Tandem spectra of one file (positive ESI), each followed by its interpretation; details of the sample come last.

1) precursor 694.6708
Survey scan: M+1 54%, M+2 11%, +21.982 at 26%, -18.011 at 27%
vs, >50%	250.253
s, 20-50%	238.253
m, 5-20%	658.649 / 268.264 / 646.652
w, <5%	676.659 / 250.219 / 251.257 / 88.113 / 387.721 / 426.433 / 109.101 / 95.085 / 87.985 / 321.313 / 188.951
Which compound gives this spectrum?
Likely formula C44H87NO4 ([M+H]+, ion C44H88NO4+). (p = 0.99). Elutes at 19.4 min. CE 30.
Assigned peaks: 238.253 C16H32N+ | 250.253 C17H32N+ | 268.264 C17H34NO+ | 658.649 C44H84NO2+ (loss of 2 H2O) | 676.659 C44H86NO3+ (loss of H2O)

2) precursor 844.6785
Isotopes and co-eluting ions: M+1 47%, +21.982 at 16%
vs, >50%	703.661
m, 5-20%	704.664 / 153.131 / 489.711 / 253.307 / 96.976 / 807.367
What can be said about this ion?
Level 3: PE 43:1 | C48H94NO8P | [M+H]+. Elutes at 19.6 min. CE 30.

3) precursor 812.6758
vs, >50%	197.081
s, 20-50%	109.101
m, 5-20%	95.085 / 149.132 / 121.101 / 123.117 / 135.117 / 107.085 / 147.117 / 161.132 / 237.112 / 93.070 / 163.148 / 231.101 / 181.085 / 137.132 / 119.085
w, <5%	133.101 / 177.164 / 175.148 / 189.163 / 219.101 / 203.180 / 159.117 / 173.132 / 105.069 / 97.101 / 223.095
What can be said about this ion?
Likely formula C51H86O6 ([M+NH4]+, ion C51H90NO6+). (p = 0.90). Elutes at 19.4 min. CE 30.
Assigned peaks: 93.070 C7H9+ | 95.085 C7H11+ | 107.085 C8H11+ | 109.101 C8H13+ | 119.085 C9H11+ | 121.101 C9H13+ | 123.117 C9H15+ | 133.101 C10H13+ | 135.117 C10H15+ | 137.132 C10H17+ | 147.117 C11H15+ | 149.132 C11H17+ | 161.132 C12H17+ | 163.148 C12H19+ | 175.148 C13H19+ | 177.164 C13H21+ | 181.085 C10H13O3+ | 189.163 C14H21+ | 197.081 C10H13O4+ | 231.101 C14H15O3+ | 237.112 C13H17O4+

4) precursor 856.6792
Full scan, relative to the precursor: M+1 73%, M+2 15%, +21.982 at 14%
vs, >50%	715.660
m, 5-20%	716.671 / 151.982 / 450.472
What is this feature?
Ion formula C49H95NO8P+; adduct and structure open. (p = 0.93). Elutes at 19.2 min. CE 30.
Assigned peaks: 715.660 C47H87O4+

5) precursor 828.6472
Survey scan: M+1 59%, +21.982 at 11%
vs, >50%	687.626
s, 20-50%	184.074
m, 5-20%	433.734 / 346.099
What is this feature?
Ion formula C47H91NO8P+; adduct and structure open. (p = 0.93). Elutes at 18.4 min. CE 30.
Assigned peaks: 184.074 C5H15NO4P+ | 687.626 C45H83O4+

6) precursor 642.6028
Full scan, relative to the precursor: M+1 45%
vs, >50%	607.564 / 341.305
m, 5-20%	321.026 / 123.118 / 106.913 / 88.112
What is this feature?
Ion formula C39H80NO5+; adduct and structure open. (p = 1.00). Elutes at 19.1 min. CE 30.
Assigned peaks: 341.305 C21H41O3+ | 607.564 C39H75O4+ (loss of H2O + NH3)

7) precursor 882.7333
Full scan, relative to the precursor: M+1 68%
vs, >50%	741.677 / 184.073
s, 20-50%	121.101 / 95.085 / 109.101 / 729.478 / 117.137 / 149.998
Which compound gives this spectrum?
ether phosphatidylcholine; PC O-44:3; C52H100NO7P; [M+H]+. Elutes at 19.4 min. CE 30.
Assigned peaks: 95.085 C7H11+ | 109.101 C8H13+ | 121.101 C9H13+ | 184.073 C5H15NO4P+

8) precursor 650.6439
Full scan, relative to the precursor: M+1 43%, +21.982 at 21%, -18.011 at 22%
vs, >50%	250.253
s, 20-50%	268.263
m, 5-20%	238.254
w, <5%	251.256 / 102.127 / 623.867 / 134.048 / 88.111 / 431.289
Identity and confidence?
Likely formula C42H83NO3 ([M+H]+, ion C42H84NO3+). Likely class: Sphingolipids. (p = 0.99). Elutes at 19.2 min. CE 30.
Assigned peaks: 102.127 C6H16N+ | 250.253 C17H32N+ | 268.263 C17H34NO+

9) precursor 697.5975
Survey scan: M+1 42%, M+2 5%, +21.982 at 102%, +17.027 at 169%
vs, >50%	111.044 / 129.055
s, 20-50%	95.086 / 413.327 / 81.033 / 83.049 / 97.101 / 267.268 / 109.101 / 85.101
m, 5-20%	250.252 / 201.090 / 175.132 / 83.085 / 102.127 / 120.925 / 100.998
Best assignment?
Likely formula C42H80O7 ([M+H]+, ion C42H81O7+). (p = 0.96). Elutes at 18.4 min. CE 30.
Candidates for C42H80O7 [M+H]+, with the chance of each: CCCCCCCCCCCCCCCCCC(=O)OC(CO)C1OCC(O)C1OC(=O)CCCCCCCCCCCCCCCCC, p=0.11 | CC(C)CCCCCCCCCCCCCCC(=O)OCC(OC(=O)CCCCCCCCCCCCCCC(C)C)C1OCC(O)C1O, p=0.10 | CCCCCCCCCCCCCCCCCC(=O)OCC(OC(=O)CCCCCCCCCCCCCCCCC)C1OCC(O)C1O, p=0.09 | CCCCCCCCCCCCCCCCCC(=O)OCC1OCC(O)C(OC(=O)CCCCCCCCCCCCCCCCC)C1O, p=0.05 | none of these, p=0.65
Assigned peaks: 81.033 C5H5O+ | 83.049 C5H7O+ | 83.085 C6H11+ | 85.101 C6H13+ | 95.086 C7H11+ | 97.101 C7H13+ | 109.101 C8H13+ | 111.044 C6H7O2+ | 129.055 C6H9O3+ | 175.132 C9H19O3+ | 267.268 C18H35O+

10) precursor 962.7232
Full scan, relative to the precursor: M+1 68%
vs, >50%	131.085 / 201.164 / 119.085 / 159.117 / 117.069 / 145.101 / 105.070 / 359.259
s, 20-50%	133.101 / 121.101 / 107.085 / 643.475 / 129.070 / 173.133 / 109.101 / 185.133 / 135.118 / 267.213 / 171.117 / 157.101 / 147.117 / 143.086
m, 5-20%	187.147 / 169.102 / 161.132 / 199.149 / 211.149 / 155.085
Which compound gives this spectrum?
Ion formula C63H96NO6+; adduct and structure open. Likely class: Glycerolipids. (p = 0.99). Elutes at 19.0 min. CE 30.
Assigned peaks: 105.070 C8H9+ | 107.085 C8H11+ | 109.101 C8H13+ | 117.069 C9H9+ | 119.085 C9H11+ | 121.101 C9H13+ | 129.070 C10H9+ | 131.085 C10H11+ | 133.101 C10H13+ | 135.118 C10H15+ | 143.086 C11H11+ | 145.101 C11H13+ | 147.117 C11H15+ | 155.085 C12H11+ | 157.101 C12H13+ | 159.117 C12H15+ | 161.132 C12H17+ | 169.102 C13H13+ | 171.117 C13H15+ | 173.133 C13H17+ | 187.147 C14H19+ | 199.149 C15H19+ | 201.164 C15H21+ | 643.475 C46H61NO+•

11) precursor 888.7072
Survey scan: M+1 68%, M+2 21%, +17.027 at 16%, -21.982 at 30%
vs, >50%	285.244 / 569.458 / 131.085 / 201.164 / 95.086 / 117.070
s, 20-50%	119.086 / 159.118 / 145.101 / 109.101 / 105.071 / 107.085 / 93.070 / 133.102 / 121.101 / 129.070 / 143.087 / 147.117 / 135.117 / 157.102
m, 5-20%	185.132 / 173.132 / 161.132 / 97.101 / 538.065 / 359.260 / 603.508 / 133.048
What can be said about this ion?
Ion formula C57H94NO6+; adduct and structure open. (p = 1.00). Elutes at 19.6 min. CE 30.
Assigned peaks: 93.070 C7H9+ | 95.086 C7H11+ | 97.101 C7H13+ | 105.071 C8H9+ | 107.085 C8H11+ | 109.101 C8H13+ | 117.070 C9H9+ | 119.086 C9H11+ | 121.101 C9H13+ | 129.070 C10H9+ | 131.085 C10H11+ | 133.102 C10H13+ | 135.117 C10H15+ | 145.101 C11H13+ | 147.117 C11H15+ | 157.102 C12H13+ | 161.132 C12H17+ | 173.132 C13H17+ | 185.132 C14H17+ | 201.164 C15H21+ | 285.244 C20H31N+• | 359.260 C26H33N+• | 569.458 C40H59NO+•

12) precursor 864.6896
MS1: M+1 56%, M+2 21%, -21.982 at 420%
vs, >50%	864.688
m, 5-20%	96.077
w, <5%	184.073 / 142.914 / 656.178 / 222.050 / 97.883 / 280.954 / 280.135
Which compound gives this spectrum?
Lipid HexCer 43:1;O3 (C49H95NO9, [M+Na]+); chains and positions are not fixed. Another ion of the same compound would help confirm this. (p = 0.90). Elutes at 18.4 min. CE 30.
Assigned peaks: 96.077 C4H11NNa+ | 864.688 C49H95NNaO9+ (precursor)

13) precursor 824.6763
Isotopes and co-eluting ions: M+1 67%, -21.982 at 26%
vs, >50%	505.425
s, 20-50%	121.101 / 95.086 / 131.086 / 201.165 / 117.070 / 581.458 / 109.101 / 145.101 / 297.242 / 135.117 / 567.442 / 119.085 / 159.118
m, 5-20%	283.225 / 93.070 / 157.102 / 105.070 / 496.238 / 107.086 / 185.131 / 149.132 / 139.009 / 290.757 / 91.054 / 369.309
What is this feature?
Level 3: TG 49:7 | C52H86O6 | [M+NH4]+. Elutes at 19.4 min. CE 30.
Assigned peaks: 91.054 C7H7+ | 93.070 C7H9+ | 95.086 C7H11+ | 105.070 C8H9+ | 107.086 C8H11+ | 109.101 C8H13+ | 117.070 C9H9+ | 119.085 C9H11+ | 121.101 C9H13+ | 131.086 C10H11+ | 135.117 C10H15+ | 145.101 C11H13+ | 149.132 C11H17+ | 157.102 C12H13+ | 297.242 C18H33O3+ | 505.425 C32H57O4+

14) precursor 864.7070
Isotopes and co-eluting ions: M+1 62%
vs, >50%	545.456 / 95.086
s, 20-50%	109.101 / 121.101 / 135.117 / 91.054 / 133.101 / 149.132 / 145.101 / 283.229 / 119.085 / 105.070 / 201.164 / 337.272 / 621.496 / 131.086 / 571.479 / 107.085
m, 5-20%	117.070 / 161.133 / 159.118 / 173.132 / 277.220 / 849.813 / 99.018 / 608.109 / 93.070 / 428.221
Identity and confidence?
Ion formula C55H94NO6+; adduct and structure open. (p = 0.99). Elutes at 19.6 min. CE 30.
Assigned peaks: 91.054 C7H7+ | 93.070 C7H9+ | 95.086 C7H11+ | 105.070 C8H9+ | 107.085 C8H11+ | 109.101 C8H13+ | 117.070 C9H9+ | 119.085 C9H11+ | 121.101 C9H13+ | 131.086 C10H11+ | 133.101 C10H13+ | 135.117 C10H15+ | 145.101 C11H13+ | 149.132 C11H17+ | 173.132 C13H17+ | 201.164 C15H21+ | 283.229 C20H29N+• | 337.272 C21H37O3+ | 545.456 C35H61O4+ | 621.496 C37H67NO6+•

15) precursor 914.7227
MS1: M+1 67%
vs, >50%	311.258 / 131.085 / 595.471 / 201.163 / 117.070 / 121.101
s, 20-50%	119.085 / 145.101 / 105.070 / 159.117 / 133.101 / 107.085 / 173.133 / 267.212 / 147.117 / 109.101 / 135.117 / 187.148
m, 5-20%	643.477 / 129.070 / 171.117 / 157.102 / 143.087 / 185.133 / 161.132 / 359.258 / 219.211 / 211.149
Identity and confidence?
Likely formula C59H92O6 ([M+NH4]+, ion C59H96NO6+). (p = 0.98). Elutes at 19.6 min. CE 30.
Assigned peaks: 105.070 C8H9+ | 107.085 C8H11+ | 109.101 C8H13+ | 117.070 C9H9+ | 119.085 C9H11+ | 121.101 C9H13+ | 129.070 C10H9+ | 131.085 C10H11+ | 133.101 C10H13+ | 135.117 C10H15+ | 145.101 C11H13+ | 147.117 C11H15+ | 157.102 C12H13+ | 159.117 C12H15+ | 161.132 C12H17+ | 171.117 C13H15+ | 185.133 C14H17+ | 187.148 C14H19+ | 201.163 C15H21+ | 219.211 C16H27+ | 311.258 C19H35O3+ | 359.258 C23H35O3+ | 595.471 C39H63O4+

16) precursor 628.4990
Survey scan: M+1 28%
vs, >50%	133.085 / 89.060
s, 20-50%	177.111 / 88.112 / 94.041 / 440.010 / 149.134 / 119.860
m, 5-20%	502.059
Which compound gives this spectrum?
Ion formula C32H70NO10+; adduct and structure open. Likely class: Organooxygen compounds. (p = 0.96). Elutes at 18.8 min. CE 30.
Assigned peaks: 89.060 C4H9O2+ | 94.041 C6H6O+• | 133.085 C6H13O3+ | 177.111 C8H17O4+

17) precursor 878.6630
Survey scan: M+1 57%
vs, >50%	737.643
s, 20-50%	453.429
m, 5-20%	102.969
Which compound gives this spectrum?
Ion formula C51H93NO8P+; adduct and structure open. (p = 0.93). Elutes at 18.6 min. CE 30.
Assigned peaks: 453.429 C29H57O3+ | 737.643 C49H85O4+

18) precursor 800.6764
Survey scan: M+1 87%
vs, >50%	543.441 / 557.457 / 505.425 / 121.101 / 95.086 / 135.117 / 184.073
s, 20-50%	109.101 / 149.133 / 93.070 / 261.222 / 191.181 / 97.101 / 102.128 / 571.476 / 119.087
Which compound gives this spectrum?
Formula only (level 4): ion C50H90NO6+; adduct uncertain. Elutes at 19.5 min. CE 30.
Assigned peaks: 93.070 C7H9+ | 95.086 C7H11+ | 97.101 C7H13+ | 102.128 C6H16N+ | 109.101 C8H13+ | 121.101 C9H13+ | 135.117 C10H15+ | 149.133 C11H17+ | 184.073 C9H12O4+• | 505.425 C32H57O4+ | 543.441 C35H59O4+

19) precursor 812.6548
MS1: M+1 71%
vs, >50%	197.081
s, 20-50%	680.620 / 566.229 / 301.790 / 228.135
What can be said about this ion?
Not annotated. Elutes at 18.6 min. CE 30.

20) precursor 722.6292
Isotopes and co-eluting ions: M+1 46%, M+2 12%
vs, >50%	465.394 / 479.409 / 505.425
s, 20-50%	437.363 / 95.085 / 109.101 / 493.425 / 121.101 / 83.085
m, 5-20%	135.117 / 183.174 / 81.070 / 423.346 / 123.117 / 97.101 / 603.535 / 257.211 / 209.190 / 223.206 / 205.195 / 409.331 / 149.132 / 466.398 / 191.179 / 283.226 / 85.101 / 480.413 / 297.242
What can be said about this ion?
Level 3: TG 41:2 | C44H80O6 | [M+NH4]+. Elutes at 19.2 min. CE 30.
Assigned peaks: 81.070 C6H9+ | 83.085 C6H11+ | 85.101 C6H13+ | 95.085 C7H11+ | 97.101 C7H13+ | 109.101 C8H13+ | 121.101 C9H13+ | 123.117 C9H15+ | 135.117 C10H15+ | 149.132 C11H17+ | 183.174 C12H23O+ | 191.179 C14H23+ | 205.195 C15H25+ | 209.190 C14H25O+ | 223.206 C15H27O+ | 257.211 C15H29O3+ | 283.226 C17H31O3+ | 297.242 C18H33O3+ | 409.331 C25H45O4+ | 423.346 C26H47O4+ | 437.363 C27H49O4+ | 465.394 C29H53O4+ | 479.409 C30H55O4+ | 493.425 C31H57O4+ | 505.425 C32H57O4+ | 603.535 C39H71O4+

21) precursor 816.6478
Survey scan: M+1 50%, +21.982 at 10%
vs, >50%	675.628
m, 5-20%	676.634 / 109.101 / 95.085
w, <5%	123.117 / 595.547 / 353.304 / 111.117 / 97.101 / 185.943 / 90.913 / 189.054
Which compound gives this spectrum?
PE 41:1, C46H90NO8P, [M+H]+; phosphatidylethanolamine by its class-specific fragments. Only the total of carbons and double bonds is known. Elutes at 18.8 min. CE 30.
Assigned peaks: 95.085 C7H11+ | 109.101 C8H13+ | 675.628 C44H83O4+ | 676.634 C40H87NO4P+

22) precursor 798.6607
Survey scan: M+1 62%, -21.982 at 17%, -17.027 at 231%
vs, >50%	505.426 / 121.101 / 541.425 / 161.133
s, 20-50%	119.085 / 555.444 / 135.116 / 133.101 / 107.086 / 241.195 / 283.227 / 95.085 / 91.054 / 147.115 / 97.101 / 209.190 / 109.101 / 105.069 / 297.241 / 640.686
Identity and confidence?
Ion formula C50H88NO6+; adduct and structure open. Likely class: Glycerolipids. (p = 1.00). Elutes at 19.1 min. CE 30.
Assigned peaks: 91.054 C7H7+ | 95.085 C7H11+ | 97.101 C7H13+ | 105.069 C8H9+ | 107.086 C8H11+ | 109.101 C8H13+ | 119.085 C9H11+ | 121.101 C9H13+ | 133.101 C10H13+ | 135.116 C10H15+ | 161.133 C12H17+ | 209.190 C14H25O+ | 241.195 C18H25+ | 283.227 C17H31O3+ | 505.426 C35H55NO+• | 541.425 C35H57O4+

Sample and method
Organism: Caenorhabditis elegans
Instrument: Thermo Orbitrap ID-X Tribrid
Sample: material: whole worms (day 1 adults); method: positive mode lipidomics, C18; genotype: osm-8(dr170) mutant; time: day 1 adult; medium: NGM plates with OP50, 51 mM NaCl; sample source: C.Elegans tissue
Data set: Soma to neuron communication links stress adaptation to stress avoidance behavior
